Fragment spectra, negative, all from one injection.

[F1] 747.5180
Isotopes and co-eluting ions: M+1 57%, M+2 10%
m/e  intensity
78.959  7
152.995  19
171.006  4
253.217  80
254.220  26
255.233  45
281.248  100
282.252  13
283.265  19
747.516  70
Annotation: Fragments are those of a phosphatidylglycerol (or its isomer BMP). Mass fits PG 16:0_18:1, C40H77O10P, as [M-H]-. tR 1.0 min. Energy setting: 35.
Assigned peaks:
  747.516: C40H76O10P- precursor
  281.248: C18H33O2-
  253.217: C16H29O2-
  171.006: C3H8O6P-
  152.995: C3H6O5P-
  78.959: O3P-

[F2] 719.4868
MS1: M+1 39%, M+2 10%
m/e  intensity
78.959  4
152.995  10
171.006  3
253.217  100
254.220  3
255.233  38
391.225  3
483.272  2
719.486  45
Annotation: phosphatidylglycerol (or its isomer BMP); PG 16:0_16:1; C38H73O10P; [M-H]-. tR 1.1 min. Energy setting: 35.
Assigned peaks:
  719.486: C38H72O10P- precursor
  255.233: C16H31O2-
  253.217: C16H29O2-
  152.995: C3H6O5P-

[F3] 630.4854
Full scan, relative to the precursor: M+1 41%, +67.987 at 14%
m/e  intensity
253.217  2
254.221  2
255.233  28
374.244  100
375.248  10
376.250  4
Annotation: Unknown. tR 1.1 min. Energy setting: 35.

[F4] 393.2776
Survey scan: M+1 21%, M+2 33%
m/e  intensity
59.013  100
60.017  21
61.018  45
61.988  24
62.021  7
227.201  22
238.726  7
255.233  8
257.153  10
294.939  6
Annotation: No confident match or formula. tR 1.1 min. Energy setting: 35.

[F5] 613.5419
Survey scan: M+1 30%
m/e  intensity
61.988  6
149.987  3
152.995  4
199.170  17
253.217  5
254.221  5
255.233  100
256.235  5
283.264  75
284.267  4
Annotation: Ion formula C37H73O6-; adduct and structure open. (p = 0.97). tR 1.2 min. Energy setting: 35.
Assigned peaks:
  283.264: C18H35O2-
  255.233: C16H31O2-
  253.217: C16H29O2-
  199.170: C12H23O2-

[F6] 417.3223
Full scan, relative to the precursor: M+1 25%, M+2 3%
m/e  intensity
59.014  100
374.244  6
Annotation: Ion formula C23H45O6-; adduct and structure open. (p = 0.98). tR 1.2 min. Energy setting: 35.
Assigned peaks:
  59.014: C2H3O2-

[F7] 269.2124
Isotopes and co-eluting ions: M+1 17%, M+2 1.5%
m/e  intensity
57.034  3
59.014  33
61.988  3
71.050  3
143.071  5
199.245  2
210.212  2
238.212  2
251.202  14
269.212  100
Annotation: Ion formula C16H29O3-; adduct and structure open. (p = 1.00). tR 1.2 min. Energy setting: 35.
Assigned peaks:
  269.212: C16H29O3- precursor
  251.202: C16H27O2- (H2O lost)
  143.071: C7H11O3-
  71.050: C4H7O-
  59.014: C2H3O2-
  57.034: C3H5O-

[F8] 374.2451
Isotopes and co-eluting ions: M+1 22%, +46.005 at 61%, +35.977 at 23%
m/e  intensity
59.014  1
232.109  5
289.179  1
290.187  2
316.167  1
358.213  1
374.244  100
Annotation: Ion formula C21H32N3O3-; adduct and structure open. Class: Benzene and substituted derivatives. (p = 0.90). tR 1.2 min. Energy setting: 35.
Assigned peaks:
  374.244: C21H32N3O3- precursor
  358.213: C20H28N3O3- (CH4 lost)
  290.187: C16H24N3O2- (C5H8O lost)
  289.179: C18H25O3- (C3H7N3 lost)
  232.109: C12H14N3O2-
  59.014: C2H3O2-

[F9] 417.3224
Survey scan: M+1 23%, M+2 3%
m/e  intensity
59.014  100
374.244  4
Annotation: Ion formula C23H45O6-; adduct and structure open. (p = 0.98). tR 1.3 min. Energy setting: 35.
Assigned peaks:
  59.014: C2H3O2-

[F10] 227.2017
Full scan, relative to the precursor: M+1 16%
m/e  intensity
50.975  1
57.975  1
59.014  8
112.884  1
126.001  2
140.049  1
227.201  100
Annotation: Ion formula C14H27O2-; adduct and structure open. May be an in-source fragment. (p = 1.00). tR 1.3 min. Energy setting: 35.
Assigned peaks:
  227.201: C14H27O2- precursor
  59.014: C2H3O2-

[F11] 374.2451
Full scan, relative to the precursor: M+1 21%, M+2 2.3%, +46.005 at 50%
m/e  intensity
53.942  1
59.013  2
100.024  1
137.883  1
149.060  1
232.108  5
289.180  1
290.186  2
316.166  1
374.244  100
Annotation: Best ion formula, uncertain: C21H32N3O3-. (p = 0.80). tR 1.3 min. Energy setting: 35.
Assigned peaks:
  374.244: C21H32N3O3- precursor
  316.166: C17H22N3O3- (C4H10 lost)
  290.186: C16H24N3O2- (C5H8O lost)
  289.180: C18H25O3- (C3H7N3 lost)
  232.108: C12H14N3O2-
  149.060: C9H9O2-
  59.013: C2H3O2-

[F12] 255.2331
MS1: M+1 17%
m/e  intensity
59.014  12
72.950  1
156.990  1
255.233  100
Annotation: Ion formula C16H31O2-; adduct and structure open. May be an in-source fragment. (p = 0.98). tR 1.4 min. Energy setting: 35.
Assigned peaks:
  255.233: C16H31O2- precursor
  59.014: C2H3O2-

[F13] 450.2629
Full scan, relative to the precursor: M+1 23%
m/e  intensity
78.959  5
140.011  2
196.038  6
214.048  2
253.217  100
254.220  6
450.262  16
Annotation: Fragments are those of a lysophosphatidylethanolamine. Mass fits LPE 16:1, C21H42NO7P, as [M-H]-. Double-bond position and branching are not determined. tR 1.4 min. Energy setting: 35.
Assigned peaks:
  450.262: C21H41NO7P- precursor
  253.217: C16H29O2-
  196.038: C5H11NO5P-
  78.959: O3P-

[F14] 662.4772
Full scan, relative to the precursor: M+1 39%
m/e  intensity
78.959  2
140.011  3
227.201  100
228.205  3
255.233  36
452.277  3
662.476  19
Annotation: Fragments are those of a phosphatidylethanolamine. Mass fits PE 14:0_16:0, C35H70NO8P, as [M-H]-. The spectrum gives chain length, not branching or attachment site. tR 1.4 min. Energy setting: 35.
Assigned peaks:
  662.476: C35H69NO8P- precursor
  255.233: C16H31O2-
  227.201: C14H27O2-

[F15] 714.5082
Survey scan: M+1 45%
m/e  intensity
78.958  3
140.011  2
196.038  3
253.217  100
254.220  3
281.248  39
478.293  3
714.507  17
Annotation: Head-group and chain ions give phosphatidylethanolamine: PE 16:1_18:1, C39H74NO8P, [M-H]-. tR 1.4 min. Energy setting: 35.
Assigned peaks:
  714.507: C39H73NO8P- precursor
  281.248: C18H33O2-
  253.217: C16H29O2-

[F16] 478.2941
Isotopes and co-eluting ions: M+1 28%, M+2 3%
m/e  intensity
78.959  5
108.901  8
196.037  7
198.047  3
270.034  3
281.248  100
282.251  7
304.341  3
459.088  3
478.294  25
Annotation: LPE 18:1, C23H46NO7P, [M-H]-; lysophosphatidylethanolamine by its class-specific fragments. tR 1.4 min. Energy setting: 35.
Assigned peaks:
  478.294: C23H45NO7P- precursor
  281.248: C18H33O2-
  196.037: C5H11NO5P-
  78.959: O3P-

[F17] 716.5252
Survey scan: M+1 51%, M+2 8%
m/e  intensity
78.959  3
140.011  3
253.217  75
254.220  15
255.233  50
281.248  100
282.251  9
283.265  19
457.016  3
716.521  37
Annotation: Fragments are those of a phosphatidylethanolamine. Mass fits PE 34:1, C39H76NO8P, as [M-H]-. tR 1.4 min. Energy setting: 35.
Assigned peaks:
  716.521: C39H75NO8P- precursor
  281.248: C18H33O2-
  255.233: C16H31O2-
  253.217: C16H29O2-

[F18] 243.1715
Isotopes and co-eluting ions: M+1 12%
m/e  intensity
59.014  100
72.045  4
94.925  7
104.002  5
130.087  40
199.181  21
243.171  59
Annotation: Ion C12H23N2O3-, likely [M-H]- of C12H24N2O3; structure open. (p = 0.70). tR 1.5 min. Energy setting: 35.
Assigned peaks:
  243.171: C12H23N2O3- precursor
  199.181: C11H23N2O- (CO2 lost)
  130.087: C6H12NO2-
  72.045: C3H6NO-
  59.014: C2H3O2-

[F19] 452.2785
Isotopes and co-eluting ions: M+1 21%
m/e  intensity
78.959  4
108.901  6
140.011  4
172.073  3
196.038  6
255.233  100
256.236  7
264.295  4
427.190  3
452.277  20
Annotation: [M-H]- of LPE 16:0, C21H44NO7P (rule-based lipid annotation). tR 1.5 min. Energy setting: 35.
Assigned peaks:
  452.277: C21H43NO7P- precursor
  255.233: C16H31O2-
  196.038: C5H11NO5P-
  140.011: C2H7NO4P-
  78.959: O3P-

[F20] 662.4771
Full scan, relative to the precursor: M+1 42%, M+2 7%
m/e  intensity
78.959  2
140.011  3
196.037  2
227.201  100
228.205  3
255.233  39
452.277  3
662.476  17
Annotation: PE 14:0_16:0, C35H70NO8P, [M-H]-; phosphatidylethanolamine by its class-specific fragments. tR 1.5 min. Energy setting: 35.
Assigned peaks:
  662.476: C35H69NO8P- precursor
  255.233: C16H31O2-
  227.201: C14H27O2-

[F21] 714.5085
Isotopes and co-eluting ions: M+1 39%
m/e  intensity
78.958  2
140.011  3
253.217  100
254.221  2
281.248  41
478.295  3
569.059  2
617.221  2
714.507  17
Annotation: [M-H]- of PE 16:1_18:1, C39H74NO8P (rule-based lipid annotation). tR 1.5 min. Energy setting: 35.
Assigned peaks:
  714.507: C39H73NO8P- precursor
  281.248: C18H33O2-
  253.217: C16H29O2-

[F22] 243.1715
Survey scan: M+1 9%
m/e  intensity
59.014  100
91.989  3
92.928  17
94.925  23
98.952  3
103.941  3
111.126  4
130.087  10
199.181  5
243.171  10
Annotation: Ion formula C12H23N2O3-; adduct and structure open. This ion alone may not settle the call. (p = 0.95). tR 1.6 min. Energy setting: 35.
Assigned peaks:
  243.171: C12H23N2O3- precursor
  199.181: C11H23N2O- (CO2 lost)
  130.087: C6H12NO2-
  59.014: C2H3O2-

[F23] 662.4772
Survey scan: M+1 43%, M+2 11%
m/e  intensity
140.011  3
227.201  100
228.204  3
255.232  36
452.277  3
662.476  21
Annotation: [M-H]- of PE 14:0_16:0, C35H70NO8P (rule-based lipid annotation). tR 1.6 min. Energy setting: 35.
Assigned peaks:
  662.476: C35H69NO8P- precursor
  255.232: C16H31O2-
  227.201: C14H27O2-

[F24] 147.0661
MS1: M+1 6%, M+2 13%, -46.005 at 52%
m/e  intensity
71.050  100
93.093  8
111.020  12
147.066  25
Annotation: Ion formula C6H11O4-; adduct and structure open. (p = 1.00). tR 1.6 min. Energy setting: 35.
Assigned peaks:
  147.066: C6H11O4- precursor
  71.050: C4H7O- (C2H4O3 lost)

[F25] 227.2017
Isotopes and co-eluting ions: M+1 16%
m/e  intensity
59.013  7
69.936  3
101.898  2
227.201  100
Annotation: Ion formula C14H27O2-; adduct and structure open. May be an in-source fragment. (p = 1.00). tR 1.6 min. Energy setting: 35.
Assigned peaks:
  227.201: C14H27O2- precursor
  59.013: C2H3O2-

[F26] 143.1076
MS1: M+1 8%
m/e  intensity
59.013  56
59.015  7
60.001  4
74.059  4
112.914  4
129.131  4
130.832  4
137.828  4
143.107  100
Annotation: Ion C8H15O2-, likely [M-H]- of C8H16O2; structure open. (p = 0.95). tR 1.7 min. Energy setting: 35.
Ranked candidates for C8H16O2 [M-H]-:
  Hexyl acetate, CCCCCCOC(C)=O: 15%
  none of these: 85%
Assigned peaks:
  143.107: C8H15O2- precursor
  59.013: C2H3O2- (C6H12 lost)

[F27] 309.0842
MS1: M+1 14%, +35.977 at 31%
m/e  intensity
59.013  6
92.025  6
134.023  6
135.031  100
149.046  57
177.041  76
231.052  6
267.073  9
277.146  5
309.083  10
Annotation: Ion formula C12H13N4O6-; adduct and structure open. (p = 1.00). tR 1.7 min. Energy setting: 35.
Assigned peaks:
  309.083: C12H13N4O6- precursor
  267.073: C10H11N4O5- (C2H2O lost)
  231.052: C10H7N4O3- (C2H6O3 lost)
  177.041: C7H5N4O2-
  149.046: C6H5N4O-
  135.031: C5H3N4O-
  92.025: C4H2N3-
  59.013: C2H3O2-

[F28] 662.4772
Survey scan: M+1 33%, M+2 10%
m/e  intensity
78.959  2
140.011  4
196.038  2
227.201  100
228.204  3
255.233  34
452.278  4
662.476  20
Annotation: [M-H]- of PE 14:0_16:0, C35H70NO8P (rule-based lipid annotation). tR 1.7 min. Energy setting: 35.
Assigned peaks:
  662.476: C35H69NO8P- precursor
  255.233: C16H31O2-
  227.201: C14H27O2-
  140.011: C2H7NO4P-

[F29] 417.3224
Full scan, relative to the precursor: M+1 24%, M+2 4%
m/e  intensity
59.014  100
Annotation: Ion formula C23H45O6-; adduct and structure open. (p = 0.93). tR 1.7 min. Energy setting: 35.
Assigned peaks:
  59.014: C2H3O2-

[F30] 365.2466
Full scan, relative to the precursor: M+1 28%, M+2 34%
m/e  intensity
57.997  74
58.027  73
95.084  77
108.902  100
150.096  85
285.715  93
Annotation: Not annotated. tR 1.8 min. Energy setting: 35.

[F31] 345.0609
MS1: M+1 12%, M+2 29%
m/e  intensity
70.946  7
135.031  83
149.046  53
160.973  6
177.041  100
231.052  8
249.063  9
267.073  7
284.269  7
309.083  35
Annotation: Ion C12H14ClN4O6-, likely [M+Cl]- of C12H14N4O6; structure open. (p = 0.97). tR 1.8 min. Energy setting: 35.
Ranked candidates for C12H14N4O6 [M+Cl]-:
  CC(=O)OCC1OC(n2cnc3c(=O)[nH]cnc32)C(O)C1O: 10%
  none of these: 90%
Assigned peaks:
  309.083: C12H13N4O6- (HCl lost)
  267.073: C10H11N4O5- (C2H3ClO lost)
  249.063: C10H9N4O4- (C2H5ClO2 lost)
  231.052: C10H7N4O3-
  177.041: C7H5N4O2-
  149.046: C6H5N4O-
  135.031: C5H3N4O-

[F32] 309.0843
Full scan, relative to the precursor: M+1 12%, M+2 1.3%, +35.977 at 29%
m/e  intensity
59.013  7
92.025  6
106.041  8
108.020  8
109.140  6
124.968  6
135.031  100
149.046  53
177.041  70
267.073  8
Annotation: Ion formula C12H13N4O6-; adduct and structure open. (p = 1.00). tR 1.8 min. Energy setting: 35.
Assigned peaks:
  267.073: C10H11N4O5- (C2H2O lost)
  177.041: C7H5N4O2-
  149.046: C6H5N4O-
  135.031: C5H3N4O-
  108.020: C4H2N3O-
  106.041: C5H4N3-
  92.025: C4H2N3-
  59.013: C2H3O2-

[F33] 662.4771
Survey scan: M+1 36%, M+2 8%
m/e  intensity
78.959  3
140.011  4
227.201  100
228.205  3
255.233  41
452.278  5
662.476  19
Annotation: Fragments are those of a phosphatidylethanolamine. Mass fits PE 14:0_16:0, C35H70NO8P, as [M-H]-. tR 1.8 min. Energy setting: 35.
Assigned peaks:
  662.476: C35H69NO8P- precursor
  255.233: C16H31O2-
  227.201: C14H27O2-
  140.011: C2H7NO4P-

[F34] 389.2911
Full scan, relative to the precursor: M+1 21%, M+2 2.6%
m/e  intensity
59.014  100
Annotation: Ion formula C21H41O6-; adduct and structure open. (p = 0.97). tR 1.8 min. Energy setting: 35.
Assigned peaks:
  59.014: C2H3O2-

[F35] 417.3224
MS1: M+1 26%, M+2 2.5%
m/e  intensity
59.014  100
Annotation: Ion formula C23H45O6-; adduct and structure open. (p = 0.96). tR 1.8 min. Energy setting: 35.
Assigned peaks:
  59.014: C2H3O2-

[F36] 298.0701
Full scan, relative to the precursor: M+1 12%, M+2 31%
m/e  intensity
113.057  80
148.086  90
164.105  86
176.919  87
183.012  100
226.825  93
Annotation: No confident match or formula. tR 1.8 min. Energy setting: 35.

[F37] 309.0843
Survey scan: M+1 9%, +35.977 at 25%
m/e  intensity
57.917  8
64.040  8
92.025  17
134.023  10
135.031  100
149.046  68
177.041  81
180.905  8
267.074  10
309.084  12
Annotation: Ion C12H13N4O6-, likely [M-H]- of C12H14N4O6; structure open. (p = 0.98). tR 1.9 min. Energy setting: 35.
Ranked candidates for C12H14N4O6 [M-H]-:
  CC(=O)OCC1OC(n2cnc3c(=O)[nH]cnc32)C(O)C1O: 22%
  none of these: 78%
Assigned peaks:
  309.084: C12H13N4O6- precursor
  177.041: C7H5N4O2-
  149.046: C6H5N4O-
  135.031: C5H3N4O-
  134.023: C7H4NO2-
  92.025: C4H2N3-
  64.040: CH6NO2-

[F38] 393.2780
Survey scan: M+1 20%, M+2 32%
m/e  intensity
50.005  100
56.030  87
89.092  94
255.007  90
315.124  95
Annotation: No annotation. tR 1.9 min. Energy setting: 35.

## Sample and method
Species: Vibrio cholerae
Mass spectrometer: Thermo Fusion Orbitrap
Material: bacterial cells
Method: hilic neg
Strain: N16961 background
Dataset: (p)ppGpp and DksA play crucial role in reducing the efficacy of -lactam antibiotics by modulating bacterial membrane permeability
